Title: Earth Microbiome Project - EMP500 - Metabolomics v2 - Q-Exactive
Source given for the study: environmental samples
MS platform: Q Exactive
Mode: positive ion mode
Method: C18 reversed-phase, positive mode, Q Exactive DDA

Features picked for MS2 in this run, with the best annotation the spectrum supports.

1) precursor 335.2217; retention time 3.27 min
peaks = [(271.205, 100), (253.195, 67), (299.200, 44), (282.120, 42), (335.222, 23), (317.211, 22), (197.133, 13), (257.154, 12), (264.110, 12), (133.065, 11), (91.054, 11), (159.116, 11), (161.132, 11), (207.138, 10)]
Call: Composition C20H31O4+; not identified further.

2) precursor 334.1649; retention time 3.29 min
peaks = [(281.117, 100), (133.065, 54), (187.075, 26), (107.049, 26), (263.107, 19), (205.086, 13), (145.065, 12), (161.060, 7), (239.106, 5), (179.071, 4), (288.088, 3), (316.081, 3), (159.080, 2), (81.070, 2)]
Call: Composition C18H24NO5+; not identified further.

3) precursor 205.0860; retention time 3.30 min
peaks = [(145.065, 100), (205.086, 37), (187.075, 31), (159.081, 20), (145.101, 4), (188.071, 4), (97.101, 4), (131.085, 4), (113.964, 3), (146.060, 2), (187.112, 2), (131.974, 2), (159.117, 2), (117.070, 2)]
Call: Composition C12H13O3+; not identified further.

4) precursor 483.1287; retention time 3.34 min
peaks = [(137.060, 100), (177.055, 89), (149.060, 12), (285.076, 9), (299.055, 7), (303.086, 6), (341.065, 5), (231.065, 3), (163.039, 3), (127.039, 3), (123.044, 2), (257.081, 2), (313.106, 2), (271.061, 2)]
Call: Likely formula C25H22O10 ([M+H]+, ion C25H23O10+).

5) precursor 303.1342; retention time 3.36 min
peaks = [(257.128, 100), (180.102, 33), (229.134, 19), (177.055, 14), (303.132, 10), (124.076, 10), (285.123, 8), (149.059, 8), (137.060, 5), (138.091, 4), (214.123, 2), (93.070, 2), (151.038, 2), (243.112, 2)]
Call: Likely formula C16H18N2O4 ([M+H]+, ion C16H19N2O4+).
Chance of each structure for C16H18N2O4 [M+H]+: C=CC1=C(C)C(=CC2=C(C)C(CCC(=O)O)C(=O)N2)NC1=O: 17%; none of these: 83%

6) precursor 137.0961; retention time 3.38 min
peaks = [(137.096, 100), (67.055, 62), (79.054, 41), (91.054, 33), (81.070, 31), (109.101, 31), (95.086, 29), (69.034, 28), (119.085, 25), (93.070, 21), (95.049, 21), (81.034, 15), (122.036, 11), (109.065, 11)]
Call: Composition C9H13O+; not identified further.

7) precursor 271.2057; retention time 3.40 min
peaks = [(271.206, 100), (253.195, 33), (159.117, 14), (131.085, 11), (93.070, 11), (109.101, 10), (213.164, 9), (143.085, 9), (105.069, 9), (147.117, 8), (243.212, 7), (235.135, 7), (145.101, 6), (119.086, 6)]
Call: Composition C19H27O+; not identified further.
Chance of each structure: androstanedione, CC12CCC3C(CCC4CC(=O)CCC43C)C1CCC2=O as [M+H-H2O]+: 40%; CC12CCC3C(=CC=C4CCCCC43C)C1CCC2=O as [M+H]+: 8%; CC12CCC3C(C(=O)CC4CCCCC43C)C1CCC2=O as [M+H-H2O]+: 5%; CC1=CC2=CCC3C(CCC4(C)C(=O)CCC34)C2CC1 as [M+H]+: 5%; CC12CCC3C(CCC4C(=O)CCCC43C)C1CCC2=O as [M+H-H2O]+: 4%; none of these: 38%

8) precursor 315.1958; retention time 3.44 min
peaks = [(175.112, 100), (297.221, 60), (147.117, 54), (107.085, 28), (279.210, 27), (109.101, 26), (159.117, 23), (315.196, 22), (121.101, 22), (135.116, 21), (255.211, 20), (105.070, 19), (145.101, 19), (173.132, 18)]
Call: Composition C20H27O3+; not identified further.

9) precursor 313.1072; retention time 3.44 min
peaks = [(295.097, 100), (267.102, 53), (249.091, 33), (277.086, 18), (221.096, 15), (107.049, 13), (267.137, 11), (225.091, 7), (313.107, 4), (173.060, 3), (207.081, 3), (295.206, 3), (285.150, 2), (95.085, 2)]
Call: Likely formula C18H16O5 ([M+H]+, ion C18H17O5+).

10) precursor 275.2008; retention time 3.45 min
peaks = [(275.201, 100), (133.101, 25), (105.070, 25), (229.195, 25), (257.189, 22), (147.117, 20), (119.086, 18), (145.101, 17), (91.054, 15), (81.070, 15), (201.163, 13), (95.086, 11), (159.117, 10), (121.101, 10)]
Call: Composition C18H27O2+; not identified further.

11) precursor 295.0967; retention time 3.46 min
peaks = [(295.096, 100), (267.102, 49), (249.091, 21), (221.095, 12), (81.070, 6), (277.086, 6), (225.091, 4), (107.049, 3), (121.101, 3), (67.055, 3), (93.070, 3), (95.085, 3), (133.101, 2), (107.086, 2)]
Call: Composition C18H15O4+; not identified further.

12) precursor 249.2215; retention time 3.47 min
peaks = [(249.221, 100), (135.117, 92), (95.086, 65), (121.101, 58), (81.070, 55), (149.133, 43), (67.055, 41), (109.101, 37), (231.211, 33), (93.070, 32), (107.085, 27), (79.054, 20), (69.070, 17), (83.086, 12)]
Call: Composition C17H29O+; not identified further.

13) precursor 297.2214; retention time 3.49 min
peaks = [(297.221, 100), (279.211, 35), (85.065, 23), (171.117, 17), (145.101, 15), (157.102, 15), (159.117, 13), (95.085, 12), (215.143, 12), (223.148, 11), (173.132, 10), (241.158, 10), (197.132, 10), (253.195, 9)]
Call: Composition C21H29O+; not identified further.

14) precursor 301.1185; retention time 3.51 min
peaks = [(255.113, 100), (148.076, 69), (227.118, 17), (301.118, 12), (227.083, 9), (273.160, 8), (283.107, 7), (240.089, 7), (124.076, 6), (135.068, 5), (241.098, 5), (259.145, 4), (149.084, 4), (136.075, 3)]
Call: Likely formula C16H16N2O4 ([M+H]+, ion C16H17N2O4+).

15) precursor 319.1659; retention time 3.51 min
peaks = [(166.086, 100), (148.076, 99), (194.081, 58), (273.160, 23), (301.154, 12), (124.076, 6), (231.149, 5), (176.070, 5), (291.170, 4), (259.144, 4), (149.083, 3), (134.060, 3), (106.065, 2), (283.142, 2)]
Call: Likely formula C17H22N2O4 ([M+H]+, ion C17H23N2O4+).

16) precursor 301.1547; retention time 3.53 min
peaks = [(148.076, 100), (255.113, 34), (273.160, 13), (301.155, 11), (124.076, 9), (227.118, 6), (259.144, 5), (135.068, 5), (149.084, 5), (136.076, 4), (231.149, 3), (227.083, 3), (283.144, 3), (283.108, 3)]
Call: Composition C17H21N2O3+; not identified further.

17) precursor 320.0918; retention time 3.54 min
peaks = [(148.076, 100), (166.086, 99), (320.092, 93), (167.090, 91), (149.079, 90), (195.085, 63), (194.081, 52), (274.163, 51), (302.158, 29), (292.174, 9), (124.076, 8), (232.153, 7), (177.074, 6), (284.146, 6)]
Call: No annotation.

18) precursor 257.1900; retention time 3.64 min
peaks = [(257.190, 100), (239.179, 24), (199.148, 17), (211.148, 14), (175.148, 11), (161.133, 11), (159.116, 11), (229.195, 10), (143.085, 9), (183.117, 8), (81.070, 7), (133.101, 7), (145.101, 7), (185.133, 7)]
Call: Composition C18H25O+; not identified further.

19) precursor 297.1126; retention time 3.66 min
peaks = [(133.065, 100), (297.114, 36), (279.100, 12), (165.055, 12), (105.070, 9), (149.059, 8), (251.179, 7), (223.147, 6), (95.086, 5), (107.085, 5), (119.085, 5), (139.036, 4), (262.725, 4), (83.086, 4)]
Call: Composition C18H17O4+; not identified further.

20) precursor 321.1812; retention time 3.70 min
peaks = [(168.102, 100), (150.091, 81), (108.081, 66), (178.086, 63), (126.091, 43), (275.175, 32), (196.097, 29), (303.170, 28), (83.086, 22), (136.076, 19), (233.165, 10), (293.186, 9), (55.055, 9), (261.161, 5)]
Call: Likely formula C17H24N2O4 ([M+H]+, ion C17H25N2O4+).

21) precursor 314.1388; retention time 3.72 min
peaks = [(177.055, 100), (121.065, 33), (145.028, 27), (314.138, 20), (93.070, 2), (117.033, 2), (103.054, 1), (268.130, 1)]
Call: [M+H]+ of feruloyltyramine (C18H19NO4); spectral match. COc1cc(C=CC(=O)NCCc2ccc(O)cc2)ccc1O

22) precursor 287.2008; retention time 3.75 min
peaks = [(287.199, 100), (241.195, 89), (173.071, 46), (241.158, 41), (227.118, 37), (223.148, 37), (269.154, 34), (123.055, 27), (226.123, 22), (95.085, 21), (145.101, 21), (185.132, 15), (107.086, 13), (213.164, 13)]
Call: Composition C19H27O2+; not identified further.

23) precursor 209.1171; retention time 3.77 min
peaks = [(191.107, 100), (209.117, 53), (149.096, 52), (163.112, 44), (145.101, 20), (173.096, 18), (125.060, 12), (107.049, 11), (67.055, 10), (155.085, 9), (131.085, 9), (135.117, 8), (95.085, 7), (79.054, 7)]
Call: Composition C12H17O3+; not identified further.

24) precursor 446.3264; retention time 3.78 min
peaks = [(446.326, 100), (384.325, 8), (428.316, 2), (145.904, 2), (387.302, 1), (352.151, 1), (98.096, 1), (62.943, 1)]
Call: Composition C27H44NO4+; not identified further.

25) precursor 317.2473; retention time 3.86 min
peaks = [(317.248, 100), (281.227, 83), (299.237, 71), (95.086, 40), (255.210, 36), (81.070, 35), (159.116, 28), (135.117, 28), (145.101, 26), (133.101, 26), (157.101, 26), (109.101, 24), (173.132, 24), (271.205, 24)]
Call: Likely formula C21H32O2 ([M+H]+, ion C21H33O2+).
Chance of each structure for C21H32O2 [M+H]+: CC(=O)C1=CCC2C3CCC4CC(O)CCC4(C)C3CCC12C: 30%; CC(=O)C1CC(=O)C2C3CCC4CCCCC4(C)C3CCC12C: 4%; none of these: 66%

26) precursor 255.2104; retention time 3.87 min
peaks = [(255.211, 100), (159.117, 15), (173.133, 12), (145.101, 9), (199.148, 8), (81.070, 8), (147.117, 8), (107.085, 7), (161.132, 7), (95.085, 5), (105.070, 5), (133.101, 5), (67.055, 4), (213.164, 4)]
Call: Composition C19H27+; not identified further.

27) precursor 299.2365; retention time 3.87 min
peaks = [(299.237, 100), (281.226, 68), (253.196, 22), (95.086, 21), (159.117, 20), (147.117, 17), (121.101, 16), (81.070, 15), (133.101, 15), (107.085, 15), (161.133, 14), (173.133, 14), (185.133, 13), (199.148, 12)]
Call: Composition C21H31O+; not identified further.

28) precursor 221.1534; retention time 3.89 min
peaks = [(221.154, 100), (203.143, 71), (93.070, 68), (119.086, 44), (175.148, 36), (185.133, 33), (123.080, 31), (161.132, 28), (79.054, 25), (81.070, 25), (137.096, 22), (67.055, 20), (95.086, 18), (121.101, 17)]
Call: Composition C14H21O2+; not identified further.

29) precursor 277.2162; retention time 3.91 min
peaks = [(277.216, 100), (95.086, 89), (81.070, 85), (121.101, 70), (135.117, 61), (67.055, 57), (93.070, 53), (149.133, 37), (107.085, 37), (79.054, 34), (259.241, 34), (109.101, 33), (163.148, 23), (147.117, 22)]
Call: Composition C18H29O2+; not identified further.

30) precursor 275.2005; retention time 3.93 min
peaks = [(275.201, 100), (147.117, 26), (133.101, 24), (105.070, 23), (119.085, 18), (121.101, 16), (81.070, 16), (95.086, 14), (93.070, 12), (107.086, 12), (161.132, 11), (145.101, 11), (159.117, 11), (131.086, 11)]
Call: Composition C18H27O2+; not identified further.
